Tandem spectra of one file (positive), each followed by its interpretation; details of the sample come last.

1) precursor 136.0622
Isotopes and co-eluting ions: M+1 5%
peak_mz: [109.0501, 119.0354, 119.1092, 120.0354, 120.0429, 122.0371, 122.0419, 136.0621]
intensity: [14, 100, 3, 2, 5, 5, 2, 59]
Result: Composition C5H6N5+; not identified further. Likely class: Imidazopyrimidines. Confidence 0.98. Elutes at 309 s. CE 15.
Peak formulas, by exact mass: 119.0354 = C5H3N4+ (loss of NH3); 136.0621 = precursor

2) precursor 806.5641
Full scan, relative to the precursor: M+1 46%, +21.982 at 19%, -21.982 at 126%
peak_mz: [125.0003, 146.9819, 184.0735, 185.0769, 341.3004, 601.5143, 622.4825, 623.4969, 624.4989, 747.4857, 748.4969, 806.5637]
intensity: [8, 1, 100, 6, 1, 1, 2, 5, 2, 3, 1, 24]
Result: Level 3: PC 38:6 | C46H80NO8P | [M+H]+. Elutes at 788 s. CE 15.
Peak formulas, by exact mass: 125.0003 = C2H6O4P+; 184.0735 = C5H15NO4P+; 806.5637 = precursor

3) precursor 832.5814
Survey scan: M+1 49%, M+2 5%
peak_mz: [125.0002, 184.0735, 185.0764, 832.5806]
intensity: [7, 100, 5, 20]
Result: Ion C48H83NO8P+, likely [M+H]+ of C48H82NO8P; structure open. Likely class: Glycerophospholipids. Confidence 0.99. Elutes at 815 s. CE 15.
Peak formulas, by exact mass: 125.0002 = C2H6O4P+; 184.0735 = C5H15NO4P+; 832.5806 = precursor

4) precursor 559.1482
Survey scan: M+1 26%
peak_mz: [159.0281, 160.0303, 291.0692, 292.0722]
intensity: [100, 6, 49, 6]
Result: Composition C20H24N8NaO10+; not identified further. Likely class: Purine nucleosides. Confidence 0.99. Elutes at 158 s. CE 15.
Peak formulas, by exact mass: 159.0281 = C5H4N4NaO+
Ranked candidates for C10H12N4O5 [2M+Na]+: 30% Inosine, O=c1nc[nH]c2c1ncn2C1OC(CO)C(O)C1O; 70% none of these

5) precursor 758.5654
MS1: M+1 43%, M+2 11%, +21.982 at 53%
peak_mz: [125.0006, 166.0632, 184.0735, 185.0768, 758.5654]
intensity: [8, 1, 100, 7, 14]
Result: [M+H]+ of PC 34:2, C42H80NO8P. Confidence 0.97. Elutes at 724 s. CE 15.
Peak formulas, by exact mass: 125.0006 = C2H6O4P+; 184.0735 = C5H15NO4P+; 758.5654 = precursor

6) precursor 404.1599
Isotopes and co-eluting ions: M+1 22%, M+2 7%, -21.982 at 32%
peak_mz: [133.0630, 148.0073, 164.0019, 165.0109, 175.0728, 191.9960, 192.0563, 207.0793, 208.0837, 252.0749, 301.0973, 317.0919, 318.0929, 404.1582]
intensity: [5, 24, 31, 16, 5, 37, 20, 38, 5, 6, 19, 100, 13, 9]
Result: No confident match or formula. Elutes at 218 s. CE 15.

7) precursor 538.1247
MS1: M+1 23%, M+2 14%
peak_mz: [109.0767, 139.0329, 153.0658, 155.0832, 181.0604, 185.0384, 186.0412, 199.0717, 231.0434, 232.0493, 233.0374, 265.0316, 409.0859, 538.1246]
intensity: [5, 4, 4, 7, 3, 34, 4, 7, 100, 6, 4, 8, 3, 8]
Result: Ion C18H28N5O10S2+, likely [M+H]+ of C18H27N5O10S2; structure open. Likely class: Carboxylic acids and derivatives. Confidence 0.94. Elutes at 105 s. CE 15.
Peak formulas, by exact mass: 109.0767 = C6H9N2+; 139.0329 = C6H7N2S+; 199.0717 = C8H11N2O4+; 538.1246 = precursor

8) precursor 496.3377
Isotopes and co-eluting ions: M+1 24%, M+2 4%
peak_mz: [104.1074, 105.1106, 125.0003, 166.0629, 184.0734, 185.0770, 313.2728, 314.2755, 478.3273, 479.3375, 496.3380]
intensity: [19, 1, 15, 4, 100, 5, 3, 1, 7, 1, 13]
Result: Fragments are those of a lysophosphatidylcholine. Mass fits LPC 16:0, C24H50NO7P, as [M+H]+. The spectrum gives chain length, not branching or attachment site. Elutes at 784 s. CE 15.
Peak formulas, by exact mass: 104.1074 = C5H14NO+; 125.0003 = C2H6O4P+; 184.0734 = C5H15NO4P+; 496.3380 = precursor

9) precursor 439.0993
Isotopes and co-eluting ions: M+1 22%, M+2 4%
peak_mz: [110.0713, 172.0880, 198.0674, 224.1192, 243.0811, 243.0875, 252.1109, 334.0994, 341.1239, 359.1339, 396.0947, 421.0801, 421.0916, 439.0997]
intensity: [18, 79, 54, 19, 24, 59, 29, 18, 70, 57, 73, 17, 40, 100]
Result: Ion C17H20N4O8P+, likely [M+H]+ of C17H19N4O8P; structure open. Confidence 0.91. Elutes at 365 s. CE 15.
Peak formulas, by exact mass: 110.0713 = C5H8N3+; 224.1192 = C14H14N3+; 252.1109 = C12H16N2O4+•; 341.1239 = C17H17N4O4+ (loss of H3PO4); 396.0947 = C16H19N3O7P+ (loss of HNCO); 421.0916 = C17H18N4O7P+ (loss of H2O); 439.0997 = precursor
Ranked candidates for C17H19N4O8P [M+H]+: 15% Cc1cc2nc3c(O)nc(=O)nc-3n(CC(O)C(O)C3COP(=O)(O)O3)c2cc1C; 3% Cc1cc2nc3c(=O)[nH]c(=O)nc-3n(C=CC(O)C(O)COP(=O)(O)O)c2cc1C (in silico); 82% none of these

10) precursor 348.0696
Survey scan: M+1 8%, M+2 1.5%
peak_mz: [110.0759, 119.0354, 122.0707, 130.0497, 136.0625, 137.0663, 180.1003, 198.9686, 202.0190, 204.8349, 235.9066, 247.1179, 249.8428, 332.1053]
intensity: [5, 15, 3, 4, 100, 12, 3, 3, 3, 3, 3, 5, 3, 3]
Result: Composition C10H15N5O7P+; not identified further. Confidence 0.99. Elutes at 224 s. CE 15.
Peak formulas, by exact mass: 119.0354 = C5H3N4+; 136.0625 = C5H6N5+
Ranked candidates for C10H14N5O7P [M+H]+: 7% 2'-Adenylic acid, Nc1ncnc2c1ncn2C1OC(CO)C(O)C1OP(=O)(O)O; 3% 7-(5-O-phosphono-ribofuranosyl)-7H-purin-2-amine, N=c1nc2ncn(C3OC(COP(=O)(O)O)C(O)C3O)c2c[nH]1; 90% none of these

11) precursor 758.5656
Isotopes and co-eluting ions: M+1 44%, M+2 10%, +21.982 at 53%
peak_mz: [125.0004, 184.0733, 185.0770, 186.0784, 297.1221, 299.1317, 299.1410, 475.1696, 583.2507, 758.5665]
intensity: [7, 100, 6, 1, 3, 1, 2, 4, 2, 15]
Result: [M+H]+ of PC 34:2, C42H80NO8P (rule-based lipid annotation). Only the total of carbons and double bonds is known. Elutes at 708 s. CE 15.
Peak formulas, by exact mass: 125.0004 = C2H6O4P+; 184.0733 = C5H15NO4P+; 758.5665 = precursor

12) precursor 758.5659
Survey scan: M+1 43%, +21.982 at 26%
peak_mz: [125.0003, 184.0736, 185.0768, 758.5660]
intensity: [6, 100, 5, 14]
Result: [M+H]+ of PC 34:2, C42H80NO8P. Confidence 0.97. Elutes at 800 s. CE 15.
Peak formulas, by exact mass: 125.0003 = C2H6O4P+; 184.0736 = C5H15NO4P+; 758.5660 = precursor

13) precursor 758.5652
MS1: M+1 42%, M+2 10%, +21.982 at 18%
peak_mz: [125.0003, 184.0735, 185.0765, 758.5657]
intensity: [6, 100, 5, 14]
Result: [M+H]+ of PC 34:2, C42H80NO8P. Confidence 0.97. Elutes at 782 s. CE 15.
Peak formulas, by exact mass: 125.0003 = C2H6O4P+; 184.0735 = C5H15NO4P+; 758.5657 = precursor

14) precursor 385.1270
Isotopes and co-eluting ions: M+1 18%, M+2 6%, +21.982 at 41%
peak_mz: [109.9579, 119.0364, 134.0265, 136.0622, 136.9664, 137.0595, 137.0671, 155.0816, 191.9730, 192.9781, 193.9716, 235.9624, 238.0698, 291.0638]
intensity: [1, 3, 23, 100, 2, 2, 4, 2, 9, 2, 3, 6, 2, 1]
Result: [M+H]+ of C14H20N6O5S: S-adenosylhomocysteine, Nc1ncnc2c1ncn2C1OC(CSCCC(N)C(=O)O)C(O)C1O, or an isomer much like it. Likely class: 5'-deoxyribonucleosides. Confidence 0.94. Elutes at 162 s. CE 15.
Peak formulas, by exact mass: 134.0265 = C4H8NO2S+; 136.0622 = C5H6N5+
Ranked candidates for C14H20N6O5S [M+H]+: 33% S-adenosylhomocysteine, Nc1ncnc2c1ncn2C1OC(CSCCC(N)C(=O)O)C(O)C1O; 67% none of these

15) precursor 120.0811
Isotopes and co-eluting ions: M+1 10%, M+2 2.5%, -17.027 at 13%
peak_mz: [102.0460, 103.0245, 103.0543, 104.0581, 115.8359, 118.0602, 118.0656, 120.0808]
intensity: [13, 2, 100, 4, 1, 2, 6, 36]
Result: Composition C8H10N+; not identified further. Confidence 1.00. Elutes at 71 s. CE 15.
Peak formulas, by exact mass: 102.0460 = C8H6+•; 103.0543 = C8H7+ (loss of NH3); 120.0808 = precursor

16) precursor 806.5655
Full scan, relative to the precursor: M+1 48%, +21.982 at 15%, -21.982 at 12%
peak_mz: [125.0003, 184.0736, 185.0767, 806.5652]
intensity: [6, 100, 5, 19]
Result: Ion C46H81NO8P+, likely [M+H]+ of C46H80NO8P; structure open. Likely class: Glycerophospholipids. Confidence 0.94. Elutes at 804 s. CE 15.
Peak formulas, by exact mass: 125.0003 = C2H6O4P+; 184.0736 = C5H15NO4P+; 806.5652 = precursor

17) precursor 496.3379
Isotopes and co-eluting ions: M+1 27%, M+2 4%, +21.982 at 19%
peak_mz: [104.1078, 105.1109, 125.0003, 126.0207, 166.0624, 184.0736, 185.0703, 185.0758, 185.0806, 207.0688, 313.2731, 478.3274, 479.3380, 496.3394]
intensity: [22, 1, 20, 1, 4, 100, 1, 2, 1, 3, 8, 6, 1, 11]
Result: Fragments are those of a lysophosphatidylcholine. Mass fits LPC 16:0, C24H50NO7P, as [M+H]+. Elutes at 802 s. CE 15.
Peak formulas, by exact mass: 104.1078 = C5H14NO+; 125.0003 = C2H6O4P+; 184.0736 = C5H15NO4P+; 313.2731 = C19H37O3+ (loss of C5H14NO4P); 496.3394 = precursor

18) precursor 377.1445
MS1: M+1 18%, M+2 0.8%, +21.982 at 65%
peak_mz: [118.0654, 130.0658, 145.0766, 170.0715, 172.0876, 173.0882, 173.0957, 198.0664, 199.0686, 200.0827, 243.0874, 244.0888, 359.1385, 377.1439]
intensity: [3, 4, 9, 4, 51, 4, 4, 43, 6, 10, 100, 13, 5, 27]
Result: [M+H]+ of C17H20N4O6: Riboflavin, Cc1cc2nc3c(=O)[nH]c(=O)nc-3n(CC(O)C(O)C(O)CO)c2cc1C, or an isomer much like it. Likely class: Pteridines and derivatives. Confidence 0.99. Elutes at 398 s. CE 15.
Peak formulas, by exact mass: 145.0766 = C9H9N2+; 170.0715 = C10H8N3+; 172.0876 = C10H10N3+; 198.0664 = C11H8N3O+ (loss of C6H13NO5); 200.0827 = C11H10N3O+ (loss of C6H11NO5); 377.1439 = precursor
Ranked candidates for C17H20N4O6 [M+H]+: 44% Riboflavin, Cc1cc2nc3c(=O)[nH]c(=O)nc-3n(CC(O)C(O)C(O)CO)c2cc1C; 56% none of these

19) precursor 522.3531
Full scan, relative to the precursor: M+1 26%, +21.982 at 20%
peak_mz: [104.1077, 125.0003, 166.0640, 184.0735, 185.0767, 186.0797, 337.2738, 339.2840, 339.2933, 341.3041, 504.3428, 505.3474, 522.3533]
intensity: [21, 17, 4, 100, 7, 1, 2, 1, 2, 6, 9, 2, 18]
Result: Level 3: LPC 18:1 | C26H52NO7P | [M+H]+. Elutes at 793 s. CE 15.
Peak formulas, by exact mass: 104.1077 = C5H14NO+; 125.0003 = C2H6O4P+; 184.0735 = C5H15NO4P+; 341.3041 = C21H41O3+ (loss of C5H12NO4P); 522.3533 = precursor

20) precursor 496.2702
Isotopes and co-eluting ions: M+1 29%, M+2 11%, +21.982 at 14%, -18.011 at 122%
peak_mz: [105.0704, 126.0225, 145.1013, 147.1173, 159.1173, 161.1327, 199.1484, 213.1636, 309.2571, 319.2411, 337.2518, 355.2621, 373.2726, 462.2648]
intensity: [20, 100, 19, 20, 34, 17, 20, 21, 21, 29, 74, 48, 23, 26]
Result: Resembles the [M+H-H2O]+ spectrum of taurohyocholic acid (CC(CCC(=O)NCCS(=O)(=O)O)C1CCC2C3C(O)C(O)C4CC(O)CCC4(C)C3CCC12C, m/z 498.2884); the precursor differs by -H2. That gives C26H42NO6S+. The link is tentative. Elutes at 616 s. CE 15.
Peak formulas, by exact mass: 105.0704 = C8H9+; 126.0225 = C2H8NO3S+; 145.1013 = C11H13+; 147.1173 = C11H15+; 159.1173 = C12H15+; 161.1327 = C12H17+; 199.1484 = C15H19+; 213.1636 = C16H21+; 309.2571 = C23H33+ (loss of C3H9NO6S); 319.2411 = C24H31+ (loss of C2H11NO6S); 337.2518 = C24H33O+ (loss of C2H9NO5S); 355.2621 = C24H35O2+ (loss of C2H7NO4S)

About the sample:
Acquired on: Waters SYNAPT G2-S
